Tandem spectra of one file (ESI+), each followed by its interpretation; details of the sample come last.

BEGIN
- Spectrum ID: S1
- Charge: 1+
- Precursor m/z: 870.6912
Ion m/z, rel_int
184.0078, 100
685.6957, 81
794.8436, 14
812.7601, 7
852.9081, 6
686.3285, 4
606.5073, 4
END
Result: No annotation. Eluted at 3850 s.

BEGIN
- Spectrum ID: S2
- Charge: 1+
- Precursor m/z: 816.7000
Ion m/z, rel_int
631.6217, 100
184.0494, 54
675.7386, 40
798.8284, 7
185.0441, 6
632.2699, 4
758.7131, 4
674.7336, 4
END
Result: No confident match or formula. Eluted at 3798 s.

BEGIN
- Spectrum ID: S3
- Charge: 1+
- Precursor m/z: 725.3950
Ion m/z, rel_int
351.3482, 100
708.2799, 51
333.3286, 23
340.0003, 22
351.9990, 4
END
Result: Unassigned. Eluted at 3774 s.

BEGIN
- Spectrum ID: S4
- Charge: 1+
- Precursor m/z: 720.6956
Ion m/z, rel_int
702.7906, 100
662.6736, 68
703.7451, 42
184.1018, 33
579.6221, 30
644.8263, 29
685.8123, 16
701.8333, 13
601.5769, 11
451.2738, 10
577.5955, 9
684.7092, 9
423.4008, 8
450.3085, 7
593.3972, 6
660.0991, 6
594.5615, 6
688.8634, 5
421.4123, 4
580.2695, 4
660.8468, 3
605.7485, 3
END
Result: Unknown. Eluted at 3914 s.

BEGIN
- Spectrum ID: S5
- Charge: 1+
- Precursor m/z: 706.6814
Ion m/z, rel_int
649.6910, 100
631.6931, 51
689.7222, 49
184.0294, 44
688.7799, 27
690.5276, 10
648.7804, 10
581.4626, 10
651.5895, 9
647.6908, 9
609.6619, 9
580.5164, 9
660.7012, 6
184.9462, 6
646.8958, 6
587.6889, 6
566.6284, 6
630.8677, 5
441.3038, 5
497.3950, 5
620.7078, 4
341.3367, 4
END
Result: Not annotated. Eluted at 3861 s.

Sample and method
Organism: Homo sapiens
MS platform: LTQ Orbitrap Velos
Time: 36 h
Material: primary human airway epithelial cells
Extract: MPLEx chloroform/methanol, organic phase
Treatment: mock infection
Method: lipidomics, positive mode, LTQ Orbitrap Velos, HSS T3 column
Data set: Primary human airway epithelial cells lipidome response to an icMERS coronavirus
